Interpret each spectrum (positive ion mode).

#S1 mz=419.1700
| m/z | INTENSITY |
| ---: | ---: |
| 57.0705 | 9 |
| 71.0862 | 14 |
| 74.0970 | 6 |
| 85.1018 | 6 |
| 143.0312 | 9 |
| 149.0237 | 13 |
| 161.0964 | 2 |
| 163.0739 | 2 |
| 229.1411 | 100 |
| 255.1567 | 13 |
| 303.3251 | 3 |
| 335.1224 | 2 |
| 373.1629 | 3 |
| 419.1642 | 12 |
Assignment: No annotation. Eluted at 5.3 min.

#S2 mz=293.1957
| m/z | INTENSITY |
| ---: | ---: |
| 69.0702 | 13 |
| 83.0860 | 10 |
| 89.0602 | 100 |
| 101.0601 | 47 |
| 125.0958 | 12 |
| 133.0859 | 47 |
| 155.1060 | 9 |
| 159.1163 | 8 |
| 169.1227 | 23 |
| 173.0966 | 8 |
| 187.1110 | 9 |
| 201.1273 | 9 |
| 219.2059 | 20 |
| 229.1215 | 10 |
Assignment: Peaks explained: 133.0859 C6H13O3+, 125.0958 C8H13O+, 101.0601 C5H9O2+, 89.0602 C4H9O2+, 83.0860 C6H11+, 69.0702 C5H9+. C14H29O6+; most likely C14H28O6 as [M+H]+. No structure assigned. Eluted at 5.3 min.

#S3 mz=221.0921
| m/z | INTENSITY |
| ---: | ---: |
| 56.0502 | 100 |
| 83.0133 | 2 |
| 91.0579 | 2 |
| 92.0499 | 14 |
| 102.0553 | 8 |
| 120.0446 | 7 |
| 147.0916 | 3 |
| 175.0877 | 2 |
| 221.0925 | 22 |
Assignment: Fragment formulas: 102.0553 C4H8NO2+, 92.0499 C6H6N+, 56.0502 C3H6N+. C11H13N2O3+; most likely C11H12N2O3 as [M+H]+. No structure assigned. Eluted at 5.2 min.
Structure candidates for C11H12N2O3 [M+H]+, most likely first: 1-(phenylcarbamoyl)azetidine-2-carboxylic acid, O=C(O)C1CCN1C(=O)Nc1ccccc1, p=0.17; not listed, p=0.83

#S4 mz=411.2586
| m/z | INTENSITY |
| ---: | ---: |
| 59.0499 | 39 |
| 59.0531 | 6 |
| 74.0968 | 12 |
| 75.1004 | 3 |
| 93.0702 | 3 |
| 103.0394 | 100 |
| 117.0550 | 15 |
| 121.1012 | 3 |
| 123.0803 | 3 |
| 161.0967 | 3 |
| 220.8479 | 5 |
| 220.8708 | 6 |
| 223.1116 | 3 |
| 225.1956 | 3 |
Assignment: Ion formula C19H39O9+; adduct and structure open. Another ion of the same compound would help confirm this. Eluted at 5.3 min.

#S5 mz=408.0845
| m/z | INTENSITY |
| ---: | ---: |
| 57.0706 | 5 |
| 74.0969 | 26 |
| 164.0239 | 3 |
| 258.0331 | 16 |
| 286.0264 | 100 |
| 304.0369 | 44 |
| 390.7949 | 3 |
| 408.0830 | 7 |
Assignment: Fragment formulas: 304.0369 C15H11ClNO4+, 286.0264 C15H9ClNO3+, 74.0969 C4H12N+, 57.0706 C4H9+. C19H19ClNO7+; most likely C19H18ClNO7 as [M+H]+. No structure assigned. Eluted at 5.4 min.
Structure candidates for C19H18ClNO7 [M+H]+, most likely first: CCOC(=O)c1c(COCC(=O)O)nc(C)c(C(=O)O)c1-c1ccccc1Cl, p=0.48; CCOC(=O)c1c(C)nc(CO)c(C(=O)OCC(=O)O)c1-c1ccccc1Cl (in silico), p=0.03; not listed, p=0.49

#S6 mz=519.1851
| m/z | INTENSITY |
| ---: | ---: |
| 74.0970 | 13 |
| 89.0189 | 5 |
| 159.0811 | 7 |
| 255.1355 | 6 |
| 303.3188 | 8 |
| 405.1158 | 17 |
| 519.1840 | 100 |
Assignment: Unknown. Eluted at 4.9 min.

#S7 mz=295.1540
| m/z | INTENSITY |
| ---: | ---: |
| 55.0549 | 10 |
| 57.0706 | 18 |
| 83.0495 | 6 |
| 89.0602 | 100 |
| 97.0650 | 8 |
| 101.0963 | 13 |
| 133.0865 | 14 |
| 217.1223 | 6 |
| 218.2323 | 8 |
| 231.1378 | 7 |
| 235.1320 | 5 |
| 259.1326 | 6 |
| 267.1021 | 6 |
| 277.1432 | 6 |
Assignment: Main product ions: 133.0865 C6H13O3+, 89.0602 C4H9O2+, 57.0706 C4H9+. C16H23O5+; most likely C16H22O5 as [M+H]+. No structure assigned. Eluted at 5.1 min.

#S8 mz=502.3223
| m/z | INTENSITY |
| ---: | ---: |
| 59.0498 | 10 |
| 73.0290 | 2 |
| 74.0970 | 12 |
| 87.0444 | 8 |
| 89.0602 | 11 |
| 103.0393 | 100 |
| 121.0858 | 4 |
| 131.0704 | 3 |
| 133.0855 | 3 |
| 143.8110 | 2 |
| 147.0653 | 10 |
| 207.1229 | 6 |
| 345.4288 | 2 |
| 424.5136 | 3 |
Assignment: Assigned ions: 103.0393 C4H7O3+, 89.0602 C4H9O2+. C22H48NO11+; most likely C22H44O11 as [M+NH4]+. No structure assigned. Eluted at 5.1 min.
Structure candidates for C22H44O11 [M+NH4]+, most likely first: CC(C)(C)OC(=O)COCCOCCOCCOCCOCCOCCOCCOCCO, p=0.34; COCCOCCOCCOCCOCCOCCOCCOCCOCC(=O)OC(C)C (in silico), p=0.06; not listed, p=0.60

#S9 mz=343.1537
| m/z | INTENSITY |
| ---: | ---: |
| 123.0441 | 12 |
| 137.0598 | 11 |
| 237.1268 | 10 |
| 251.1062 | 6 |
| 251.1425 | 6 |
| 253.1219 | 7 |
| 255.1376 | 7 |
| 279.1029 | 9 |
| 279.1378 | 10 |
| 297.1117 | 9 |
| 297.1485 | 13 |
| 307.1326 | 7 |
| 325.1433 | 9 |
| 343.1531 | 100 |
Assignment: Main product ions: 297.1485 C19H21O3+, 137.0598 C8H9O2+, 123.0441 C7H7O2+. Ion formula C20H23O5+; adduct and structure open. Eluted at 5.3 min.

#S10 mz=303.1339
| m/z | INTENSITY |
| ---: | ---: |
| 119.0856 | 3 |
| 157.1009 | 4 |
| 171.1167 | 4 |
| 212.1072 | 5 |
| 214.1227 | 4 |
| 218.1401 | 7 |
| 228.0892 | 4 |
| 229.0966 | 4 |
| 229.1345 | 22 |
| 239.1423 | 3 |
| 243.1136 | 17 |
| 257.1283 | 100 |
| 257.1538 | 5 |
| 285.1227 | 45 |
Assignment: C16H19N2O4+; most likely C16H18N2O4 as [M+H]+. No structure assigned. Eluted at 5.2 min.
Structure candidates for C16H18N2O4 [M+H]+, most likely first: C=CC1=C(C)C(=CC2=C(C)C(CCC(=O)O)C(=O)N2)NC1=O, p=0.08; C=CC1=C(C)C(=O)NC1=CC1=C(C)C(CCC(=O)O)C(=O)N1, p=0.05; not listed, p=0.87

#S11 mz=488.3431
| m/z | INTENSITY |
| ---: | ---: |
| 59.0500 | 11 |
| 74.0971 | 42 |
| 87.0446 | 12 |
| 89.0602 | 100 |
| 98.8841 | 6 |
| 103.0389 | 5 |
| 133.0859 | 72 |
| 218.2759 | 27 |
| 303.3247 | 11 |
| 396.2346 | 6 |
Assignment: Fragment formulas: 133.0859 C6H13O3+, 89.0602 C4H9O2+. Ion formula C22H50NO10+; adduct and structure open. Eluted at 4.9 min.

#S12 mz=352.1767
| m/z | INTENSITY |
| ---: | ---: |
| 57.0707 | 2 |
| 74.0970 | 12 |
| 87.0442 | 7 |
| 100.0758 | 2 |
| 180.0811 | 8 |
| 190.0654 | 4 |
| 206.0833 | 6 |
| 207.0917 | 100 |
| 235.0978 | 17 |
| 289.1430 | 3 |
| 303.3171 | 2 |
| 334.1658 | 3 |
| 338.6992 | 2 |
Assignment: Fragments: 235.0978 C14H11N4+, 207.0917 C14H11N2+. C19H22N5O2+; most likely C19H21N5O2 as [M+H]+. No structure assigned. Eluted at 5.1 min.
Structure candidates for C19H21N5O2 [M+H]+, most likely first: CC(C)C(NCc1ccc(-c2ccccc2-c2nn[nH]n2)cc1)C(=O)O, p=0.41; not listed, p=0.59

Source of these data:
Source given for the study: environmental samples
Acquired on: Q Exactive HF
Preparation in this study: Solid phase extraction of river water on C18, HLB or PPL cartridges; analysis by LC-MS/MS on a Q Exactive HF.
Extract: PPL solid phase extraction
Material: river water dissolved organic matter
Study: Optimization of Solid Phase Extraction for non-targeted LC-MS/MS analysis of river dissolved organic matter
